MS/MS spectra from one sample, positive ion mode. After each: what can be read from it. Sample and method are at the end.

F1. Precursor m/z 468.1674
281.2238 : 3% | 343.0837 : 47% | 344.0840 : 3% | 368.9746 : 2% | 369.0605 : 100% C15H14N4NaO4S+ (C6H13N lost) | 370.0616 : 9% | 468.1628 : 18% C21H27N5NaO4S+ (precursor)
Best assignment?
Ion C21H27N5NaO4S+, likely [M+Na]+ of C21H27N5O4S; structure open. Class: Benzene and substituted derivatives.

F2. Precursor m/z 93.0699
41.0390 : 2% | 43.9849 : 3% | 44.9921 : 3% | 51.0233 : 43% C4H3+ (C3H6 lost) | 52.0311 : 3% | 63.0219 : 2% | 65.0393 : 8% C5H5+ (C2H4 lost) | 66.0469 : 3% | 77.0386 : 100% C6H5+ (CH4 lost) | 78.0460 : 10% C6H6+• | 91.0536 : 22% | 93.0701 : 4% C7H9+ (precursor)
Best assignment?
Ion formula C7H9+; adduct and structure open.

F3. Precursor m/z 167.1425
41.0394 : 51% C3H5+ | 43.0186 : 20% C2H3O+ | 43.0547 : 18% C3H7+ | 55.0546 : 58% C4H7+ | 57.0344 : 23% C3H5O+ | 57.0697 : 19% C4H9+ | 67.0544 : 34% C5H7+ | 69.0702 : 100% C5H9+ (C6H10O lost) | 79.0546 : 21% C6H7+ (C5H12O lost) | 81.0706 : 36% C6H9+ (C5H10O lost) | 93.0693 : 38% C7H9+ (C4H10O lost) | 95.0851 : 49% C7H11+ (C4H8O lost) | 107.0849 : 40% C8H11+ (C3H8O lost) | 152.0608 : 18%
What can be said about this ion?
Ion C11H19O+, likely [M+H]+ of C11H18O; structure open.
Structure candidates for C11H18O [M+H]+, most likely first: 3-methyl-6-prop-1-en-2-ylcycloheptan-1-one, C=C(C)C1CCC(C)CC(=O)C1 (6%); 4,8-dimethylnona-3,7-dienal, CC(C)=CCCC(C)=CCC=O (4%); 2-ethenyl-2,6-dimethylhept-5-enal, C=CC(C)(C=O)CCC=C(C)C (4%); none of these (86%)

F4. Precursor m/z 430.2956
76.0399 : 78% C2H6NO2+ | 145.1011 : 19% C11H13+ | 147.1161 : 40% C11H15+ | 149.0954 : 15% C10H13O+ | 158.0785 : 27% | 159.1170 : 38% C12H15+ | 161.1315 : 28% C12H17+ | 173.1297 : 17% | 177.1285 : 17% | 209.1297 : 19% | 229.1557 : 22% | 319.2397 : 69% C24H31+ | 337.2515 : 84% C24H33O+ (C2H7NO3 lost) | 412.2827 : 100% C26H38NO3+ (H2O lost)
Annotation?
Ion formula C26H40NO4+; adduct and structure open. Class: Steroids and steroid derivatives.

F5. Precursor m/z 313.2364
43.0544 : 94% C3H7+ | 55.0541 : 36% C4H7+ | 57.0342 : 33% C3H5O+ | 57.0707 : 45% C4H9+ | 67.0536 : 36% C5H7+ | 71.0859 : 45% C5H11+ | 81.0695 : 65% C6H9+ | 85.1010 : 100% C6H13+ | 95.0856 : 65% C7H11+ | 97.1005 : 67% C7H13+ | 113.0958 : 93% C7H13O+ | 121.1003 : 33% C9H13+ | 139.1123 : 46% C9H15O+ | 141.1268 : 34% C9H17O+
Annotation?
Ion formula C18H33O4+; adduct and structure open.

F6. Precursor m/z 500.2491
141.0168 : 15% C6H5O4+ | 151.0742 : 58% C9H11O2+ | 151.1072 : 7% | 163.0746 : 28% C10H11O2+ | 164.0786 : 4% | 169.1207 : 3% | 175.0756 : 12% C11H11O2+ | 177.0918 : 5% C11H13O2+ | 191.1048 : 33% C12H15O2+ | 217.0848 : 8% C13H13O3+ | 289.1775 : 100% C18H25O3+ | 290.1810 : 7% | 291.0842 : 9% | 307.1890 : 12% C18H27O4+
Annotation?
Ion C24H38NO10+, likely [M+NH4]+ of C24H34O10; structure open.

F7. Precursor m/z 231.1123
43.0184 : 17% C2H3O+ | 120.0800 : 12% C8H10N+ | 130.0660 : 7% C9H8N+ | 144.0802 : 16% C10H10N+ (C3H5NO2 lost) | 146.0816 : 9% | 148.0748 : 26% C9H10NO+ (C4H5NO lost) | 156.8871 : 8% | 161.1051 : 56% | 162.0915 : 9% C10H12NO+ (C3H3NO lost) | 185.0986 : 7% | 188.0930 : 26% C11H12N2O+• | 189.1026 : 21% C11H13N2O+ (C2H2O lost) | 203.1168 : 100% C12H15N2O+ (CO lost) | 231.1112 : 36% C13H15N2O2+ (precursor)
Best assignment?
Ion C13H15N2O2+, likely [M+H]+ of C13H14N2O2; structure open.

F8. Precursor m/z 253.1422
55.0539 : 34% C4H7+ | 81.0693 : 100% C6H9+ | 93.0697 : 93% C7H9+ | 105.0699 : 81% C8H9+ | 109.0644 : 57% C7H9O+ | 121.0648 : 63% C8H9O+ | 133.1006 : 40% C10H13+ | 147.1165 : 59% C11H15+ | 157.1003 : 73% C12H13+ (C2H8O4 lost) | 163.1087 : 44% | 175.1109 : 75% C12H15O+ (C2H6O3 lost) | 189.1269 : 48% C13H17O+ (CH2O2 + H2O lost) | 199.1107 : 52% C14H15O+ (3 H2O lost) | 217.1219 : 35% C14H17O2+ (2 H2O lost)
What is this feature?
Ion formula C14H21O4+; adduct and structure open.

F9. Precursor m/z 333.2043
69.0688 : 10% C5H9+ | 83.0492 : 9% C5H7O+ | 97.0646 : 100% C6H9O+ | 105.0693 : 15% C8H9+ | 109.0652 : 86% C7H9O+ | 110.0700 : 10% | 121.0657 : 8% C8H9O+ | 145.1003 : 19% C11H13+ | 251.1790 : 19% C19H23+ (CH6O4 lost) | 269.1892 : 30% C19H25O+ (CH2O2 + H2O lost) | 287.1979 : 10% C19H27O2+ (CH2O2 lost) | 297.1844 : 27% C20H25O2+ (2 H2O lost) | 315.1924 : 12% C20H27O3+ (H2O lost) | 333.2045 : 62% C20H29O4+ (precursor)
What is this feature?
Ion C20H29O4+, likely [M+H]+ of C20H28O4; structure open. Class: Steroids and steroid derivatives.
Structure candidates for C20H28O4 [M+H]+, most likely first: CC12CCC(=O)C=C1CCC1C2CCC2(C)C1CCC2(O)C(=O)O (36%); CC12CCC(=O)C=C1CCC1C2C(C(=O)O)CC2(C)C(O)CCC12 (6%); CC12CCC(=O)C=C1CCC1C2CCC2(C)C(C(=O)O)CCC12O (6%); CC12CCC(=O)C=C1CCC1C2CCC2(C)C(OC(=O)O)CCC12 (5%); none of these (47%)

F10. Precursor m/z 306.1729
43.0552 : 7% C3H7+ | 57.0704 : 68% C4H9+ | 69.0704 : 54% C5H9+ | 70.0747 : 8% | 71.0861 : 64% C5H11+ | 76.0219 : 8% C2H6NS+ | 101.0058 : 7% C4H5OS+ | 105.0006 : 100% C3H5O2S+ | 111.1173 : 9% C8H15+ | 112.1209 : 10% | 130.0309 : 7% C5H8NOS+ | 177.0206 : 33% C6H9O4S+ | 199.9067 : 7% | 255.8606 : 6%
What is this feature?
Ion formula C14H28NO4S+; adduct and structure open. Class: Carboxylic acids and derivatives.

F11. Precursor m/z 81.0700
41.0390 : 100% C3H5+ (C3H4 lost) | 51.0218 : 7% C4H3+ (C2H6 lost) | 53.0394 : 82% C4H5+ (C2H4 lost) | 54.0410 : 6% | 55.0517 : 5% | 62.9635 : 17% | 66.0455 : 5% | 77.0377 : 33% | 79.0542 : 71% | 81.0701 : 65% C6H9+ (precursor)
What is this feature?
Ion formula probably C6H9+.

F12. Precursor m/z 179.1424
43.0193 : 21% | 67.0536 : 61% C5H7+ | 71.0853 : 25% C5H11+ | 77.0388 : 26% C6H5+ | 91.0548 : 71% C7H7+ (C5H12O lost) | 93.0697 : 54% C7H9+ (C5H10O lost) | 95.0496 : 33% C6H7O+ (C6H12 lost) | 95.0851 : 100% C7H11+ (C5H8O lost) | 105.0704 : 43% C8H9+ (C4H10O lost) | 119.0865 : 77% C9H11+ (C3H8O lost) | 131.0871 : 27% | 133.0993 : 24% | 151.1119 : 29% C10H15O+ (C2H4 lost) | 179.1413 : 30% C12H19O+ (precursor)
Best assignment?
Ion C12H19O+, likely [M+H]+ of C12H18O; structure open.

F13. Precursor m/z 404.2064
57.0307 : 2% | 69.0308 : 13% | 81.0300 : 2% | 83.0458 : 2% | 85.0250 : 2% | 93.0665 : 3% C2H9N2O2+ | 105.0663 : 100% C3H9N2O2+ | 106.0700 : 3% | 111.0403 : 4% | 119.0450 : 3% | 121.0607 : 48% | 129.0502 : 8% | 147.0609 : 7%
Annotation?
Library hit: Prazobind; C23H27N5O3; [M+H-H2O]+; COc1cc2nc(N3CCN(C(=O)C4=CC5C=CC4CC5)CC3)nc(N)c2cc1OC. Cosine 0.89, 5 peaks.

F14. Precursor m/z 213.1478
43.0544 : 28% C3H7+ | 55.0542 : 59% C4H7+ | 57.0689 : 14% C4H9+ | 67.0542 : 40% C5H7+ | 69.0704 : 100% C5H9+ | 79.0544 : 30% C6H7+ | 81.0697 : 42% C6H9+ | 83.0496 : 14% C5H7O+ | 83.0846 : 34% C6H11+ | 93.0706 : 46% C7H9+ | 95.0855 : 25% C7H11+ | 97.0663 : 17% | 107.0851 : 14% C8H11+ | 109.1018 : 19% C8H13+
What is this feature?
Ion formula C12H21O3+; adduct and structure open.

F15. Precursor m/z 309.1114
43.0184 : 33% C2H3O+ | 147.0791 : 18% C10H11O+ | 163.0382 : 89% C9H7O3+ | 164.0390 : 3% | 173.0235 : 3% | 173.1314 : 2% | 183.0793 : 2% | 210.0911 : 2% | 251.0689 : 100% C16H11O3+ (C3H6O lost) | 252.0722 : 3%
Best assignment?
Ion C19H17O4+, likely [M+H]+ of C19H16O4; structure open.

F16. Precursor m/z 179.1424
43.0546 : 46% C3H7+ | 55.0181 : 36% C3H3O+ | 55.0538 : 48% C4H7+ | 67.0543 : 57% C5H7+ | 69.0700 : 57% C5H9+ | 79.0536 : 42% C6H7+ | 81.0697 : 94% C6H9+ (C6H10O lost) | 91.0526 : 49% | 93.0704 : 91% C7H9+ (C5H10O lost) | 95.0855 : 96% C7H11+ (C5H8O lost) | 105.0687 : 60% C8H9+ (C4H10O lost) | 107.0840 : 39% C8H11+ (C4H8O lost) | 119.0856 : 100% C9H11+ (C3H8O lost) | 179.1428 : 35% C12H19O+ (precursor)
Annotation?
Ion C12H19O+, likely [M+H]+ of C12H18O; structure open.

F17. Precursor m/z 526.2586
76.0210 : 8% C2H6NS+ | 162.0214 : 10% C5H8NO3S+ | 179.0476 : 43% | 180.0469 : 3% | 219.1725 : 100% | 220.1746 : 4% | 233.0571 : 12% C8H13N2O4S+ | 308.0892 : 83% | 309.0952 : 2%
Annotation?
Ion C25H40N3O7S+, likely [M+H]+ of C25H39N3O7S; structure open. Class: Carboxylic acids and derivatives.
Structure candidates for C25H39N3O7S [M+H]+, most likely first: CC(C)(C)c1cc(CSCC(NC(=O)CCC(N)C(=O)O)C(=O)NCC(=O)O)cc(C(C)(C)C)c1O (30%); none of these (70%)

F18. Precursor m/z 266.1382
53.0388 : 15% C4H5+ | 59.0501 : 18% C3H7O+ | 80.0493 : 50% C5H6N+ | 85.0275 : 12% C4H5O2+ | 91.0545 : 15% C7H7+ | 93.0339 : 18% C6H5O+ | 121.0286 : 83% C7H5O2+ | 121.0617 : 11% | 131.0483 : 9% C9H7O+ | 133.0627 : 11% | 148.0869 : 9% | 149.0586 : 100% C9H9O2+ | 176.0825 : 15% C11H12O2+• | 203.1054 : 12% C13H15O2+ (CH5NO2 lost)
Identity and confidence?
Ion formula C14H20NO4+; adduct and structure open.

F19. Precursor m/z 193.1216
43.0181 : 7% C2H3O+ | 57.0697 : 39% C4H9+ | 67.0546 : 7% C5H7+ | 71.0118 : 8% C3H3O2+ | 79.0545 : 26% C6H7+ | 81.0697 : 23% C6H9+ | 95.0858 : 16% C7H11+ (C5H6O2 lost) | 109.0643 : 100% C7H9O+ (C5H8O lost) | 113.9620 : 6% | 123.0802 : 23% C8H11O+ (C4H6O lost) | 133.0988 : 9% | 137.0590 : 10% C8H9O2+ (C4H8 lost) | 151.0746 : 61% C9H11O2+ (C3H6 lost) | 165.1252 : 11%
Which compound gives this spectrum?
Ion formula C12H17O2+; adduct and structure open.

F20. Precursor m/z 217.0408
55.0174 : 3% | 79.0533 : 4% C6H7+ | 84.9377 : 3% | 105.0537 : 5% | 105.0691 : 4% | 128.0599 : 5% | 152.0634 : 2% | 153.0685 : 10% C12H9+ (CHClO lost) | 154.0757 : 5% | 163.0945 : 3% | 165.0668 : 9% | 181.0642 : 50% C13H9O+ (HCl lost) | 182.0720 : 100% C13H10O+• | 217.0402 : 83% C13H10ClO+ (precursor)
Which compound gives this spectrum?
Ion formula C13H10ClO+; adduct and structure open.

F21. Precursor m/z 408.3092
100.0770 : 17% | 101.0785 : 10% | 119.0847 : 19% C9H11+ | 157.1016 : 10% C12H13+ | 171.1156 : 10% C13H15+ | 199.1472 : 22% C15H19+ | 209.1317 : 22% C16H17+ | 227.1453 : 11% | 253.1941 : 10% | 319.2417 : 35% C24H31+ (H11NO4 lost) | 337.2520 : 100% C24H33O+ (H9NO3 lost) | 338.2535 : 9% | 354.2774 : 89% C24H36NO+ (3 H2O lost) | 372.2870 : 20% C24H38NO2+ (2 H2O lost)
What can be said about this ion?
Ion C24H42NO4+, likely [M+H]+ of C24H41NO4; structure open. Class: Steroids and steroid derivatives.
Structure candidates for C24H41NO4 [M+H]+, most likely first: CC(CCC(N)=O)C1CCC2C3C(O)CC4CC(O)CCC4(C)C3CC(O)C12C (45%); CC(CCC(=O)O)C1CCC2C3C(O)CC4CC(N)CCC4(C)C3CC(O)C12C (5%); none of these (50%)

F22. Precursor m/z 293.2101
67.0548 : 70% C5H7+ | 69.0706 : 48% C5H9+ | 79.0542 : 80% C6H7+ | 81.0700 : 100% C6H9+ | 93.0699 : 58% C7H9+ | 95.0858 : 63% C7H11+ | 97.1011 : 32% C7H13+ | 107.0847 : 52% C8H11+ | 109.1004 : 38% C8H13+ | 121.1007 : 82% C9H13+ | 131.0848 : 35% C10H11+ | 133.0991 : 36% | 278.0670 : 95% | 293.2090 : 34% C18H29O3+ (precursor)
Which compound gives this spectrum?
Ion formula C18H29O3+; adduct and structure open. Class: Fatty Acyls.

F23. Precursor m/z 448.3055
76.0394 : 22% C2H6NO2+ | 109.1023 : 10% | 161.1330 : 13% C12H17+ | 209.1288 : 17% | 211.1454 : 16% | 227.1422 : 19% C16H19O+ | 237.1812 : 10% | 283.2029 : 11% C20H27O+ | 319.2432 : 46% C24H31+ | 335.1205 : 16% | 337.2497 : 86% C24H33O+ | 338.2506 : 10% | 412.2828 : 100% C26H38NO3+ (2 H2O lost) | 430.2943 : 21% C26H40NO4+ (H2O lost)
What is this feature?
Ion formula C26H42NO5+; adduct and structure open. Class: Steroids and steroid derivatives.

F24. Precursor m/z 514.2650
165.0905 : 100% C10H13O2+ | 166.0935 : 7% | 177.0887 : 2% | 303.1948 : 16% C19H27O3+ | 321.2054 : 18% C19H29O4+
Identity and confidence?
Ion C25H40NO10+, likely [M+NH4]+ of C25H36O10; structure open. Class: Organooxygen compounds.
Structure candidates for C25H36O10 [M+NH4]+, most likely first: alpha-CMBHC glucuronide, Cc1c(C)c2c(c(C)c1OC1OC(C(=O)O)C(O)C(O)C1O)CCC(C)(CCCC(C)C(=O)O)O2 (16%); none of these (84%)

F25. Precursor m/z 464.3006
121.1005 : 13% C9H13+ | 147.1142 : 15% | 225.1601 : 8% | 243.1377 : 21% C16H19O2+ | 307.2394 : 20% C23H31+ | 317.2264 : 10% C24H29+ | 325.2501 : 18% C23H33O+ | 335.2344 : 44% C24H31O+ | 353.2450 : 100% C24H33O2+ | 371.2564 : 30% C24H35O3+ (C2H7NO3 lost) | 410.2649 : 30% | 428.2765 : 33% C26H38NO4+ (2 H2O lost) | 446.2906 : 44% C26H40NO5+ (H2O lost) | 464.3006 : 20% C26H42NO6+ (precursor)
Best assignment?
Ion C26H42NO6+, likely [M+H]+ of C26H41NO6; structure open. Class: Steroids and steroid derivatives.
Structure candidates for C26H41NO6 [M+H]+, most likely first: CC(CCC(=O)NCC(=O)O)C1CCC2C3C(O)CC4CC(O)CCC4(C)C3CC(=O)C12C (in silico) (21%); CC(CCC(=O)N=CC(=O)O)C1CCC2C3C(O)C(O)C4CC(O)CCC4(C)C3CCC12C (3%); none of these (76%)

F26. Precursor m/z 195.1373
43.0188 : 23% C2H3O+ | 43.0544 : 38% C3H7+ | 55.0541 : 79% C4H7+ | 57.0342 : 20% C3H5O+ | 67.0547 : 29% C5H7+ | 71.0491 : 30% C4H7O+ | 79.0540 : 100% C6H7+ | 81.0694 : 70% C6H9+ | 83.0485 : 43% C5H7O+ | 91.0538 : 47% C7H7+ | 93.0704 : 69% C7H9+ | 95.0853 : 22% C7H11+ | 121.0650 : 21% C8H9O+ (C4H10O lost) | 135.1136 : 29%
Best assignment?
Ion formula C12H19O2+; adduct and structure open.

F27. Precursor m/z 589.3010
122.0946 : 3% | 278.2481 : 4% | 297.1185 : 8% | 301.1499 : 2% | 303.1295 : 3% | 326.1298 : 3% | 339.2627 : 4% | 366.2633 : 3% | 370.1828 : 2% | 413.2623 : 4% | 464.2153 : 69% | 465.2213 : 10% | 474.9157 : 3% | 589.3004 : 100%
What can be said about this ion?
No annotation.

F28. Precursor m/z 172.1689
41.0395 : 11% C3H5+ | 43.0552 : 100% C3H7+ | 54.9457 : 7% | 57.0704 : 38% C4H9+ | 69.0695 : 12% C5H9+ | 71.0865 : 18% C5H11+ | 74.0604 : 11% C3H8NO+ (C7H14 lost) | 88.0759 : 37% C4H10NO+ (C6H12 lost) | 98.9353 : 8% | 102.0896 : 16% | 116.1065 : 10% C6H14NO+ (C4H8 lost) | 130.1204 : 16% | 154.0637 : 9% | 172.1695 : 9% C10H22NO+ (precursor)
Annotation?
Ion C10H22NO+, likely [M+H]+ of C10H21NO; structure open.
Structure candidates for C10H21NO [M+H]+, most likely first: Decanamide, CCCCCCCCCC(N)=O (46%); none of these (54%)

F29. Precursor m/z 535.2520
70.0712 : 3% | 113.9627 : 4% | 145.0993 : 2% | 193.9168 : 5% | 217.0286 : 3% | 283.2372 : 2% | 341.2075 : 3% | 359.2169 : 100% C20H32NaO4+ | 360.2211 : 12% | 435.1237 : 2% | 535.2510 : 39% C26H40NaO10+ (precursor)
Which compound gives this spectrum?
Ion C26H40NaO10+, likely [M+Na]+ of C26H40O10; structure open.

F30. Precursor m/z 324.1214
86.0957 : 12% | 103.0531 : 15% C8H7+ | 115.0742 : 8% C6H11O2+ | 119.0490 : 23% C8H7O+ | 121.0271 : 6% C7H5O2+ | 124.0733 : 6% | 133.0623 : 8% | 167.0691 : 11% C9H11O3+ | 192.9786 : 8% | 211.0744 : 8% C14H11O2+ | 222.0874 : 23% C12H14O4+• | 250.0845 : 42% C16H12NO2+ (C3H6O2 lost) | 292.0947 : 100% C18H14NO3+ (CH4O lost) | 324.1217 : 34% C19H18NO4+ (precursor)
Annotation?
Ion formula C19H18NO4+; adduct and structure open.

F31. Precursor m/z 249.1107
53.0388 : 5% C4H5+ | 55.0544 : 9% C4H7+ | 81.0701 : 5% C6H9+ | 91.0537 : 9% C7H7+ | 93.0693 : 9% C7H9+ | 105.0692 : 10% C8H9+ | 119.0857 : 7% C9H11+ | 121.0993 : 5% | 133.1007 : 13% C10H13+ | 135.0433 : 5% C8H7O2+ | 147.0448 : 10% C9H7O2+ | 161.0965 : 5% C11H13O+ (C3H4O3 lost) | 165.0537 : 100% C9H9O3+ (C5H8O lost) | 214.0332 : 5%
Which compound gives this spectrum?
Ion formula C14H17O4+; adduct and structure open.

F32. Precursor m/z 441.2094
119.0478 : 5% C8H7O+ | 142.9378 : 6% | 181.0091 : 2% | 199.0231 : 4% C8H7O6+ | 247.1626 : 4% | 265.1765 : 100% C14H26NaO3+ | 266.1827 : 5% | 305.0982 : 12%
Which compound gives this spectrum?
Ion C20H34NaO9+, likely [M+Na]+ of C20H34O9; structure open.

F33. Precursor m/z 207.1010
43.0179 : 12% C2H3O+ | 55.0546 : 100% C4H7+ | 57.0705 : 8% C4H9+ | 67.0538 : 7% C5H7+ | 81.0693 : 15% C6H9+ | 91.0539 : 8% C7H7+ | 95.0853 : 6% C7H11+ | 107.0858 : 6% C8H11+ | 109.0996 : 5% | 119.0856 : 7% C9H11+ (C3H4O3 lost) | 121.1020 : 5% C9H13+ (C3H2O3 lost) | 135.0439 : 10% C8H7O2+ (C4H8O lost) | 153.0536 : 12% C8H9O3+ (C4H6 lost) | 165.0915 : 5% C10H13O2+ (C2H2O lost)
Annotation?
Ion formula C12H15O3+; adduct and structure open.

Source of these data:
Organism: Homo sapiens
Mass spectrometer: 6545 Q-TOF LC/MS
Title: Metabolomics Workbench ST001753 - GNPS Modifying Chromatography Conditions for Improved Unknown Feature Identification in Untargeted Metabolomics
